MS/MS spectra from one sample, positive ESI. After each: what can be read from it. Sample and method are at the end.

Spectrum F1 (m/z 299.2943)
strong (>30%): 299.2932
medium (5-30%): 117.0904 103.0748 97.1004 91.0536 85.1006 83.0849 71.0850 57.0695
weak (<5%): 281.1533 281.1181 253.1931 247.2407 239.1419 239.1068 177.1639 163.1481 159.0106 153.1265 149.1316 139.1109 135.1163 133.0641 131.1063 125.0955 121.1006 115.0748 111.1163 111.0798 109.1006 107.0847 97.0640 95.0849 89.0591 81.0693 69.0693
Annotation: Ion C19H39O2+, likely [M+H]+ of C19H38O2; structure open. Observed at 0.3 min.
Possible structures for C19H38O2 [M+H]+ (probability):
  20% Methyl stearate, CCCCCCCCCCCCCCCCCC(=O)OC
  80% something else

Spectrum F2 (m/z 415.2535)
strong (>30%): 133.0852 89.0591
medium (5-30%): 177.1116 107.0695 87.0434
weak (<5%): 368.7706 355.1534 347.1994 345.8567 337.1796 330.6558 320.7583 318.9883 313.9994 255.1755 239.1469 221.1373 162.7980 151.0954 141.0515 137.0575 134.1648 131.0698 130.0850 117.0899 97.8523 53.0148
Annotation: [M+H]+ of C18H38O10. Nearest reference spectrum Nonaethylene glycol, OCCOCCOCCOCCOCCOCCOCCOCCOCCO; the fit is partial, so an isomer is as likely. Compound class: Organic oxygen compounds > Organooxygen compounds. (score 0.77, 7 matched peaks). Observed at 0.3 min.

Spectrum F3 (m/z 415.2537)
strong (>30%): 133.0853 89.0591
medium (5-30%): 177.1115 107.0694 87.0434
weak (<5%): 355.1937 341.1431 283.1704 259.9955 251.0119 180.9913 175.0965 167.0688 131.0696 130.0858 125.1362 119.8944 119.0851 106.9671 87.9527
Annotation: C18H38O10, [M+H]+: Nonaethylene glycol or an isomer (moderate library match). OCCOCCOCCOCCOCCOCCOCCOCCOCCO. Compound class: Organic oxygen compounds > Organooxygen compounds. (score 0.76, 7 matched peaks). Observed at 0.3 min.

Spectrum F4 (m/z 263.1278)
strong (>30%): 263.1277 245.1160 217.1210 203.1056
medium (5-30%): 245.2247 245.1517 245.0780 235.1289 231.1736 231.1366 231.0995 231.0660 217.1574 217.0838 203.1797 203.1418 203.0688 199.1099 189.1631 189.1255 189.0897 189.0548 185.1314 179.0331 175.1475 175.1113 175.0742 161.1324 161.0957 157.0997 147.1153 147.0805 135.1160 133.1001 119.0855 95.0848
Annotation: The ion is C15H19O4+. Observed at 0.4 min.

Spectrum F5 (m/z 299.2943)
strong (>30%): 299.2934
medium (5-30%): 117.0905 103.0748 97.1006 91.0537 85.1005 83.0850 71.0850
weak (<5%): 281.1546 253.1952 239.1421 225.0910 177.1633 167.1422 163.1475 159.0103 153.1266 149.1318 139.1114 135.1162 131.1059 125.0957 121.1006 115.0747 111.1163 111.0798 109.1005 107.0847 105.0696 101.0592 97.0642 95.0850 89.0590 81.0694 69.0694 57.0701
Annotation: Ion C19H39O2+, likely [M+H]+ of C19H38O2; structure open. Observed at 0.4 min.
Possible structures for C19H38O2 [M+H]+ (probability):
  20% Methyl stearate, CCCCCCCCCCCCCCCCCC(=O)OC
  80% something else

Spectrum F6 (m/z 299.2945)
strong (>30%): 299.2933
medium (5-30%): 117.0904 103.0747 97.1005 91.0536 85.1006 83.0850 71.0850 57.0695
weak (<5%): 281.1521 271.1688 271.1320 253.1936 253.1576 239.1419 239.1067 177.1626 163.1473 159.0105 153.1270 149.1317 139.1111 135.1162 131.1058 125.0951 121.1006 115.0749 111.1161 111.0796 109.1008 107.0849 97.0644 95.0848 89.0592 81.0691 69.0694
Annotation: Ion C19H39O2+, likely [M+H]+ of C19H38O2; structure open. Observed at 0.5 min.
Possible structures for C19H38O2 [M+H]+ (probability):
  20% Methyl stearate, CCCCCCCCCCCCCCCCCC(=O)OC
  80% something else

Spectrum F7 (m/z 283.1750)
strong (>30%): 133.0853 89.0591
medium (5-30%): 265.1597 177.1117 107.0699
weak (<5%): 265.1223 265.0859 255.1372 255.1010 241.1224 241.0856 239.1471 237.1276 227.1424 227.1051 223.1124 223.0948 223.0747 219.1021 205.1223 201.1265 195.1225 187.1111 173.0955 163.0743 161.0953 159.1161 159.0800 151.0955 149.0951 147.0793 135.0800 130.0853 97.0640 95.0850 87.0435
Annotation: [M+H]+ of C12H26O7. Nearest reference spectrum Hexaethylene glycol, OCCOCCOCCOCCOCCOCCO; the fit is partial, so an isomer is as likely. Class: Organooxygen compounds. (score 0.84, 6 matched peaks). Observed at 0.5 min.

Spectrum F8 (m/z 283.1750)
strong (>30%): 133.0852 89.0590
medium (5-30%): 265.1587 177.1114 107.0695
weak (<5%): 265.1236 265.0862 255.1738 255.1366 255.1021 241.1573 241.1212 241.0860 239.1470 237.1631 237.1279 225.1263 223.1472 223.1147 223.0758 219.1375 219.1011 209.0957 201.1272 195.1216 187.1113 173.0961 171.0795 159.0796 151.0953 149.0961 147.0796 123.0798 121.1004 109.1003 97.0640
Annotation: [M+H]+ of C12H26O7. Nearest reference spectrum Hexaethylene glycol, OCCOCCOCCOCCOCCOCCO; the fit is partial, so an isomer is as likely. (Organooxygen compounds). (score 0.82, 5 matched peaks). Observed at 0.5 min.

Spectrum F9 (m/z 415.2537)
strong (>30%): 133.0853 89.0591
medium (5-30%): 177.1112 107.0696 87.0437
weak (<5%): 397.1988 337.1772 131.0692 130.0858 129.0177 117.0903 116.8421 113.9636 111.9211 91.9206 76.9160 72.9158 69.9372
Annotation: [M+H]+ of C18H38O10: Nonaethylene glycol, OCCOCCOCCOCCOCCOCCOCCOCCOCCO, or an isomer much like it. Likely class: Organooxygen compounds. Observed at 0.5 min.
Possible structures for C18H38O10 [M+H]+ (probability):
  46% Nonaethylene glycol, OCCOCCOCCOCCOCCOCCOCCOCCOCCO
  54% something else

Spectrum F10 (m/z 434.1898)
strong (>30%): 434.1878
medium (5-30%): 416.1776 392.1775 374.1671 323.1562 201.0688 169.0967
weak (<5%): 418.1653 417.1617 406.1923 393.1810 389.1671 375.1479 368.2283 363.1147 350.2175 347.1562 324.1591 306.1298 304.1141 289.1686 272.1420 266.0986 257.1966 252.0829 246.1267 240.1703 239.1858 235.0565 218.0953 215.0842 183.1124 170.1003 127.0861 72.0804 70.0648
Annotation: Level 4: C25H27N3O2S | [M+H]+. Observed at 1.0 min.

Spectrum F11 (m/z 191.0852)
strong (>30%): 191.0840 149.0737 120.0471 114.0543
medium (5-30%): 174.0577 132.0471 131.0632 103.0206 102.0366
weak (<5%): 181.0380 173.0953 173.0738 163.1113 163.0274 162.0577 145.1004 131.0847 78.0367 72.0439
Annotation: Ion C7H15N2O2S+, likely [M+H]+ of C7H14N2O2S; structure open. Likely class: Carboxylic acids and derivatives. Observed at 1.0 min.
Possible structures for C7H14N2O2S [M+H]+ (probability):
  38% S-[2-(3-aminopropanoylamino)ethyl] ethanethioate, CC(=O)SCCNC(=O)CCN
  4% CC(=O)NCCC(=O)SCCN (in silico)
  58% something else

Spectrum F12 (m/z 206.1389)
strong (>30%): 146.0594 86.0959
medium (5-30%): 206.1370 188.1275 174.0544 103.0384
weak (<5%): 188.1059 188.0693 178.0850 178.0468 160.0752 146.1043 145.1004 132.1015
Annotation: Ion C9H20NO4+, likely [M+H]+ of C9H19NO4; structure open. Likely class: Carboxylic acids and derivatives. Observed at 1.2 min.
Possible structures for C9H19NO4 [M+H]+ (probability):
  7% 2,3-dihydroxypropyl (2S)-2-amino-4-methylpentanoate, CC(C)CC(N)C(=O)OCC(O)CO (in silico)
  6% CCC(C)C(N)C(=O)OCC(O)CO (in silico)
  87% something else

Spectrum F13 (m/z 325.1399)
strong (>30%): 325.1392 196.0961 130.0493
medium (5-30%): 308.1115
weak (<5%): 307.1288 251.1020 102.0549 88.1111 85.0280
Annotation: Ion C15H21N2O6+, likely [M+H]+ of C15H20N2O6; structure open. Likely class: Carboxylic acids and derivatives. Observed at 1.3 min.
Possible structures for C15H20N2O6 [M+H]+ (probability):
  19% NC(CCC(=O)NC(CCc1ccc(O)cc1)C(=O)O)C(=O)O
  3% NC(Cc1ccccc1)C(O)C(=O)NC(CCC(=O)O)C(=O)O
  3% COc1ccc(CC(NC(=O)CCC(N)C(=O)O)C(=O)O)cc1 (in silico)
  75% something else

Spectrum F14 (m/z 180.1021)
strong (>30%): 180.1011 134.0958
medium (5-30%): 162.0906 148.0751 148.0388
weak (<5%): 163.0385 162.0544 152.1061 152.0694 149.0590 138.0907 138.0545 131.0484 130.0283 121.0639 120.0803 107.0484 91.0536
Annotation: Ion C10H14NO2+, likely [M+H]+ of C10H13NO2; structure open. Observed at 1.4 min.
Possible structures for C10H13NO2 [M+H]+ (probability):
  6% N-Methylphenylalanine, CNC(Cc1ccccc1)C(=O)O
  4% fusaric acid, CCCCc1ccc(C(=O)O)nc1
  90% something else

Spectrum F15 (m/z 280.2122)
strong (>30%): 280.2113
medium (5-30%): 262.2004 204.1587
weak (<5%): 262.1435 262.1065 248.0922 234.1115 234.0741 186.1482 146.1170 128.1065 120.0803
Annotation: Ion C13H30NO5+, likely [M+H]+ of C13H29NO5; structure open. Observed at 1.5 min.

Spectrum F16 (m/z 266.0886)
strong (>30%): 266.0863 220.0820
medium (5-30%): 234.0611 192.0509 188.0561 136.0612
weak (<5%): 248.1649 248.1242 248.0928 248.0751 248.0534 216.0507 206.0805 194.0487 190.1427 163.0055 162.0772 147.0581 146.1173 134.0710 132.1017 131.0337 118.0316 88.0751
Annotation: Ion C10H12N5O4+, likely [M+H]+ of C10H11N5O4; structure open. Likely class: Carboxylic acids and derivatives. Observed at 1.6 min.
Possible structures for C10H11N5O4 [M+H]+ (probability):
  10% COC(=O)CC(Nc1ncnc2nc[nH]c12)C(=O)O (in silico)
  4% 2-(7H-purin-6-ylamino)pentanedioic acid, O=C(O)CCC(Nc1ncnc2nc[nH]c12)C(=O)O
  86% something else

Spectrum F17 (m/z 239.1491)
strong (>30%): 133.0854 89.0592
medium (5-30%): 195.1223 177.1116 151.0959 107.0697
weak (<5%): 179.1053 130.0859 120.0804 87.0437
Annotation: The ion is C10H23O6+. Likely class: Organooxygen compounds. May be an in-source fragment. Observed at 1.8 min.

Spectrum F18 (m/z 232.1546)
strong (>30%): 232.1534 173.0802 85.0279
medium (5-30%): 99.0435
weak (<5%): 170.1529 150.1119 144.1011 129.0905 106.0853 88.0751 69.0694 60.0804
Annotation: Fragments are those of a acylcarnitine. Mass fits CAR 4:0, C11H21NO4, as [M+H]+. Observed at 1.9 min.

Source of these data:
Source given for the study: environmental samples
Acquired on: LTQ Orbitrap Elite
This injection: extract: PPL solid-phase extraction; latitude and longitude as deposited: 32.55 N, 117.08 W; setting: river water (Tijuana River); material: seawater or river water; method: LC-MS/MS positive mode, LTQ Orbitrap Elite; site: Tijuana River
Data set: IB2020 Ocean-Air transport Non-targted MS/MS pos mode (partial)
